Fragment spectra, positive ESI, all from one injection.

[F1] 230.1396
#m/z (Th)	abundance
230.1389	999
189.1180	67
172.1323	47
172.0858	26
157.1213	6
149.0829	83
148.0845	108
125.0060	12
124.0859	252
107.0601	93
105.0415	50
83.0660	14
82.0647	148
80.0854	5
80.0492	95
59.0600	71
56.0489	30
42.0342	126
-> Composition C12H16N5+; not identified further. Class: Diazines. Elutes at 10.8 min.
Peak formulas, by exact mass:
  230.1389 = precursor
  172.0858 = C10H10N3+ (C2H6N2 lost)
  124.0859 = C6H10N3+ (C6H6N2 lost)
  107.0601 = C6H7N2+ (C6H9N3 lost)
  82.0647 = C5H8N+ (C7H8N4 lost)
  80.0492 = C5H6N+ (C7H10N4 lost)
  59.0600 = C2H7N2+ (C10H9N3 lost)
  56.0489 = C3H6N+ (C9H10N4 lost)
  42.0342 = C2H4N+ (C10H12N4 lost)

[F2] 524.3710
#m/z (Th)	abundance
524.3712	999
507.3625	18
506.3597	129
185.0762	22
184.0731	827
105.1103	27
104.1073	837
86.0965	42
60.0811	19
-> [M+H]+ of LPC 18:0, C26H54NO7P (rule-based lipid annotation). Elutes at 11.1 min.
Peak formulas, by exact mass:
  524.3712 = precursor
  506.3597 = C26H53NO6P+ (H2O lost)
  184.0731 = C5H15NO4P+
  104.1073 = C5H14NO+
  86.0965 = C5H12N+

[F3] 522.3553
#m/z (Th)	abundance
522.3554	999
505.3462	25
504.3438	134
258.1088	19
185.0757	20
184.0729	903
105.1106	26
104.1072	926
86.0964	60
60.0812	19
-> lysophosphatidylcholine; LPC 18:1; C26H52NO7P; [M+H]+. Elutes at 11.2 min.
Peak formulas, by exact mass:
  522.3554 = precursor
  504.3438 = C26H51NO6P+ (H2O lost)
  184.0729 = C5H15NO4P+
  104.1072 = C5H14NO+
  86.0964 = C5H12N+

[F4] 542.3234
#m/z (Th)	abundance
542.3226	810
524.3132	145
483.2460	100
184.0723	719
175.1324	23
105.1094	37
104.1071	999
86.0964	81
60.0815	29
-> LPC 20:5, C28H48NO7P, [M+H]+ (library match). The chain is known only by its carbons and double bonds. Class: lysophosphatidylcholine. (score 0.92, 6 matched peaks). Elutes at 11.0 min.
Peak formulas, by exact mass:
  542.3226 = precursor
  524.3132 = C28H47NO6P+ (H2O lost)
  184.0723 = C5H15NO4P+
  104.1071 = C5H14NO+
  86.0964 = C5H12N+
  60.0815 = C3H10N+

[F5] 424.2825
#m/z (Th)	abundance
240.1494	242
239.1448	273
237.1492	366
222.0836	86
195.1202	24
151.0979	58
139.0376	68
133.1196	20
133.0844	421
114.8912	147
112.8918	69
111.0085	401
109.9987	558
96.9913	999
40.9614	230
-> Not annotated. Elutes at 10.6 min.

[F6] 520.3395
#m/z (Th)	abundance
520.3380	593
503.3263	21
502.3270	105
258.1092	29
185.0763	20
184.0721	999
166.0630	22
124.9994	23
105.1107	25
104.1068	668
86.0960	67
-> lysophosphatidylcholine; LPC 18:2; C26H50NO7P; [M+H]+. Elutes at 10.8 min.
Peak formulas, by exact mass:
  520.3380 = precursor
  502.3270 = C26H49NO6P+ (H2O lost)
  184.0721 = C5H15NO4P+
  104.1068 = C5H14NO+
  86.0960 = C5H12N+

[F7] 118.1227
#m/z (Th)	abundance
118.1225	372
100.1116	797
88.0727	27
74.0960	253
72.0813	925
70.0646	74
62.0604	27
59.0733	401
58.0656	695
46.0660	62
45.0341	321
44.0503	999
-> Putatively N,N-Diethylethanolamine (C6H15NO, [M+H]+): N(CC)(CC)CCO. Compound class: Organic nitrogen compounds / Organonitrogen compounds. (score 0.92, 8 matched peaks). Elutes at 10.8 min.
Peak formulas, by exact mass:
  118.1225 = precursor
  100.1116 = C6H14N+ (H2O lost)
  74.0960 = C4H12N+ (C2H4O lost)
  72.0813 = C4H10N+ (C2H6O lost)
  70.0646 = C4H8N+ (C2H8O lost)
  58.0656 = C3H8N+ (C3H8O lost)
  46.0660 = C2H8N+ (C4H8O lost)
  45.0341 = C2H5O+ (C4H11N lost)
  44.0503 = C2H6N+ (C4H10O lost)

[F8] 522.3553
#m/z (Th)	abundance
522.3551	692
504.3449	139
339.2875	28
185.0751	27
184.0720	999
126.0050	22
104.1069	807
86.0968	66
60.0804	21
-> LPC 18:1, C26H52NO7P, [M+H]+; lysophosphatidylcholine by its class-specific fragments. Elutes at 10.7 min.
Peak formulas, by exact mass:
  522.3551 = precursor
  504.3449 = C26H51NO6P+ (H2O lost)
  184.0720 = C5H15NO4P+
  104.1069 = C5H14NO+
  86.0968 = C5H12N+

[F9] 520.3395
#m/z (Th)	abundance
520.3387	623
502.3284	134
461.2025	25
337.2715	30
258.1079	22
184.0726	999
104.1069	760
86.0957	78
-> Lipid: LPC 18:2 (C26H50NO7P, [M+H]+). Elutes at 10.8 min.
Peak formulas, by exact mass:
  520.3387 = precursor
  502.3284 = C26H49NO6P+ (H2O lost)
  184.0726 = C5H15NO4P+
  104.1069 = C5H14NO+
  86.0957 = C5H12N+

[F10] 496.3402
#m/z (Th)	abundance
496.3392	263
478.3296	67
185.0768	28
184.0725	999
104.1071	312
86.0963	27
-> Level 3: LPC 16:0 | C24H50NO7P | [M+H]+. Elutes at 10.8 min.
Peak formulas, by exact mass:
  496.3392 = precursor
  478.3296 = C24H49NO6P+ (H2O lost)
  184.0725 = C5H15NO4P+
  104.1071 = C5H14NO+

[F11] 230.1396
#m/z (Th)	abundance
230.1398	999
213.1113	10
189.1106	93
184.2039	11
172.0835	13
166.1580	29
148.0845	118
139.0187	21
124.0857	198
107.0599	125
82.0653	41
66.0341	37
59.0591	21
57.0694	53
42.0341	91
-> Composition C12H16N5+; not identified further. Class: Diazines. Elutes at 10.6 min.
Peak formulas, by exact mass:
  230.1398 = precursor
  124.0857 = C6H10N3+ (C6H6N2 lost)
  107.0599 = C6H7N2+ (C6H9N3 lost)
  82.0653 = C5H8N+ (C7H8N4 lost)
  66.0341 = C4H4N+ (C8H12N4 lost)
  57.0694 = C4H9+ (C8H7N5 lost)
  42.0341 = C2H4N+ (C10H12N4 lost)

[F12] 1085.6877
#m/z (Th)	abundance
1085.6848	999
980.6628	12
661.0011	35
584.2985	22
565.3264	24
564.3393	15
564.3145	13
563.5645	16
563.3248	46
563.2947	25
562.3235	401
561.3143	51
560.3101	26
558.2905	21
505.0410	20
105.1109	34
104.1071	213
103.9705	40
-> Not annotated. Elutes at 11.1 min.

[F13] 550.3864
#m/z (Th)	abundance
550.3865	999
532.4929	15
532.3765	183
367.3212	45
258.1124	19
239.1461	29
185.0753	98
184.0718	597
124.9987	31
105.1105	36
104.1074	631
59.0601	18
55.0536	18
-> lysophosphatidylcholine; LPC 20:1; C28H56NO7P; [M+H]+. Elutes at 10.7 min.
Peak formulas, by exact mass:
  550.3865 = precursor
  532.3765 = C28H55NO6P+ (H2O lost)
  367.3212 = C23H43O3+ (C5H14NO4P lost)
  184.0718 = C5H15NO4P+
  124.9987 = C2H6O4P+
  104.1074 = C5H14NO+

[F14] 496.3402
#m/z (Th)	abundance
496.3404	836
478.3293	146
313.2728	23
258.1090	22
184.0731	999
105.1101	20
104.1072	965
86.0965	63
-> Lipid: LPC 16:0 (C24H50NO7P, [M+H]+). Elutes at 11.3 min.
Peak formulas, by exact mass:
  496.3404 = precursor
  478.3293 = C24H49NO6P+ (H2O lost)
  184.0731 = C5H15NO4P+
  104.1072 = C5H14NO+
  86.0965 = C5H12N+

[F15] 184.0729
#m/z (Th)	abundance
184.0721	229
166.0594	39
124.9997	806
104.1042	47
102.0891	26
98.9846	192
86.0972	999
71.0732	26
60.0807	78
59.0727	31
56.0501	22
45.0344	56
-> Composition C5H15NO4P+; not identified further. Possibly formed in the source. Elutes at 11.1 min.
Peak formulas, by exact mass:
  184.0721 = precursor
  124.9997 = C2H6O4P+ (C3H9N lost)
  98.9846 = H4O4P+ (C5H11N lost)
  86.0972 = C5H12N+ (H3PO4 lost)
  60.0807 = C3H10N+ (C2H5O4P lost)
  45.0344 = C2H5O+ (C3H10NO3P lost)

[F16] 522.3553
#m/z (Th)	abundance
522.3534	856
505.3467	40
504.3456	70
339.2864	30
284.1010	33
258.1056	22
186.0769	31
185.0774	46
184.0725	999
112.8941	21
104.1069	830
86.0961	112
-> LPC 18:1, C26H52NO7P, [M+H]+; lysophosphatidylcholine by its class-specific fragments. Elutes at 10.6 min.
Peak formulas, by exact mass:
  522.3534 = precursor
  504.3456 = C26H51NO6P+ (H2O lost)
  184.0725 = C5H15NO4P+
  104.1069 = C5H14NO+
  86.0961 = C5H12N+

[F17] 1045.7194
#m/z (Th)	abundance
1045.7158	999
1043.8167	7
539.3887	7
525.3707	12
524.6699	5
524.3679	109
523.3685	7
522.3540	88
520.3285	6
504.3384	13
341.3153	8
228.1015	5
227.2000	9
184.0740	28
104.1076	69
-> Unassigned. Elutes at 11.1 min.

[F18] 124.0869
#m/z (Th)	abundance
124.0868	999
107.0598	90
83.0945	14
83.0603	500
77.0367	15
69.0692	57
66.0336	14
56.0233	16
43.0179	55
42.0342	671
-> Composition C6H10N3+; not identified further. Elutes at 10.9 min.
Peak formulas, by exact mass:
  124.0868 = precursor
  107.0598 = C6H7N2+ (NH3 lost)
  83.0603 = C4H7N2+ (C2H3N lost)
  69.0692 = C5H9+ (CHN3 lost)
  42.0342 = C2H4N+ (C4H6N2 lost)

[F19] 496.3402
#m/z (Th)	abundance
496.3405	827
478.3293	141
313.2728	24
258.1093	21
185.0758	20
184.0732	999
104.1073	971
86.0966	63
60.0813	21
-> LPC 16:0, C24H50NO7P, [M+H]+; lysophosphatidylcholine by its class-specific fragments. Elutes at 11.3 min.
Peak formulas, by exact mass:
  496.3405 = precursor
  478.3293 = C24H49NO6P+ (H2O lost)
  184.0732 = C5H15NO4P+
  104.1073 = C5H14NO+
  86.0966 = C5H12N+

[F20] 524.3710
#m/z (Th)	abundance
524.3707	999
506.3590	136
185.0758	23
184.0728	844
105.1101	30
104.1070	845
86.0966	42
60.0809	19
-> Level 3: LPC 18:0 | C26H54NO7P | [M+H]+. Elutes at 11.2 min.
Peak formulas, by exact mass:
  524.3707 = precursor
  506.3590 = C26H53NO6P+ (H2O lost)
  184.0728 = C5H15NO4P+
  104.1070 = C5H14NO+
  86.0966 = C5H12N+

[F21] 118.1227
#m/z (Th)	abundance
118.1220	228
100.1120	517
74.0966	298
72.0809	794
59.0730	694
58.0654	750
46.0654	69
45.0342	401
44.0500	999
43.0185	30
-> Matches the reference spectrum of N,N-Diethylethanolamine. Formula C6H15NO, ion [M+H]+, structure OCCN(CC)CC. Class: Organic nitrogen compounds / Organonitrogen compounds. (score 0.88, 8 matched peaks). Elutes at 10.8 min.
Peak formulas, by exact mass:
  118.1220 = precursor
  100.1120 = C6H14N+ (H2O lost)
  74.0966 = C4H12N+ (C2H4O lost)
  72.0809 = C4H10N+ (C2H6O lost)
  58.0654 = C3H8N+ (C3H8O lost)
  46.0654 = C2H8N+ (C4H8O lost)
  45.0342 = C2H5O+ (C4H11N lost)
  44.0500 = C2H6N+ (C4H10O lost)

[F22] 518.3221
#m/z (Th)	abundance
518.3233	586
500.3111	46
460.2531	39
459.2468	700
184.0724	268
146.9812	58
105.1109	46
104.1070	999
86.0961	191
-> Lipid LPC 16:0 (C24H50NO7P, [M+Na]+); chains and positions are not fixed. Elutes at 11.2 min.
Peak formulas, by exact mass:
  518.3233 = precursor
  500.3111 = C24H48NNaO6P+ (H2O lost)
  459.2468 = C21H41NaO7P+ (C3H9N lost)
  146.9812 = C2H5NaO4P+
  104.1070 = C5H14NO+
  86.0961 = C5H12N+

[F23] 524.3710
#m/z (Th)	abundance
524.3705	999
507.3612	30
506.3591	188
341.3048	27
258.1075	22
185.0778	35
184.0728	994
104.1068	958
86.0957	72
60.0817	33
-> lysophosphatidylcholine; LPC 18:0; C26H54NO7P; [M+H]+. Elutes at 10.6 min.
Peak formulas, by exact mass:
  524.3705 = precursor
  506.3591 = C26H53NO6P+ (H2O lost)
  184.0728 = C5H15NO4P+
  104.1068 = C5H14NO+
  86.0957 = C5H12N+

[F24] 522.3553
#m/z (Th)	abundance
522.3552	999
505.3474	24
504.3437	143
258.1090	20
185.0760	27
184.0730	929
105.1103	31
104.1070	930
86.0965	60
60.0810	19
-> [M+H]+ of LPC 18:1, C26H52NO7P (rule-based lipid annotation). Elutes at 11.2 min.
Peak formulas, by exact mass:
  522.3552 = precursor
  504.3437 = C26H51NO6P+ (H2O lost)
  184.0730 = C5H15NO4P+
  104.1070 = C5H14NO+
  86.0965 = C5H12N+

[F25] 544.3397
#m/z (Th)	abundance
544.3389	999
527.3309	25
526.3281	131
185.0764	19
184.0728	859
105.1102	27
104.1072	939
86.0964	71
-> Lipid: LPC 20:4 (C28H50NO7P, [M+H]+). Elutes at 11.0 min.
Peak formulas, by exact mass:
  544.3389 = precursor
  526.3281 = C28H49NO6P+ (H2O lost)
  184.0728 = C5H15NO4P+
  104.1072 = C5H14NO+
  86.0964 = C5H12N+

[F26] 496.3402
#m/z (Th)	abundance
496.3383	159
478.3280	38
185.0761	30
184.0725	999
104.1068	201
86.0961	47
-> Level 3: LPC 16:0 | C24H50NO7P | [M+H]+. Elutes at 10.7 min.
Peak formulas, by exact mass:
  496.3383 = precursor
  184.0725 = C5H15NO4P+
  104.1068 = C5H14NO+
  86.0961 = C5H12N+

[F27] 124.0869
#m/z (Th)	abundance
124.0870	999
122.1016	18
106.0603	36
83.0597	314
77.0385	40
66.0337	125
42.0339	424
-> Composition C6H10N3+; not identified further. Elutes at 11.0 min.
Peak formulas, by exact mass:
  124.0870 = precursor
  83.0597 = C4H7N2+ (C2H3N lost)
  66.0337 = C4H4N+ (C2H6N2 lost)
  42.0339 = C2H4N+ (C4H6N2 lost)

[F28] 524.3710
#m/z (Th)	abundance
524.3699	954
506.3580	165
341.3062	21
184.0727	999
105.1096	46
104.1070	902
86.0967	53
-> lysophosphatidylcholine; LPC 18:0; C26H54NO7P; [M+H]+. Elutes at 10.6 min.
Peak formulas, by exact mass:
  524.3699 = precursor
  506.3580 = C26H53NO6P+ (H2O lost)
  184.0727 = C5H15NO4P+
  104.1070 = C5H14NO+
  86.0967 = C5H12N+

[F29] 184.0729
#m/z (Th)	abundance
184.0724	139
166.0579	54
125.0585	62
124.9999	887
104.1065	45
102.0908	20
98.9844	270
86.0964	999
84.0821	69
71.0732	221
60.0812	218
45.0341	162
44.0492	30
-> Composition C5H15NO4P+; not identified further. Possibly formed in the source. Elutes at 11.2 min.
Peak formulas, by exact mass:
  184.0724 = precursor
  124.9999 = C2H6O4P+ (C3H9N lost)
  104.1065 = C5H14NO+ (HPO3 lost)
  98.9844 = H4O4P+ (C5H11N lost)
  86.0964 = C5H12N+ (H3PO4 lost)
  60.0812 = C3H10N+ (C2H5O4P lost)
  45.0341 = C2H5O+ (C3H10NO3P lost)

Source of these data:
Organism: Homo sapiens
Instrument: 6545 Q-TOF LC/MS
Dose: 2 uL injection
Data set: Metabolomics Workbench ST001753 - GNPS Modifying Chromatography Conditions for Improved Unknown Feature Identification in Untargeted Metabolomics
Keywords: GNPS
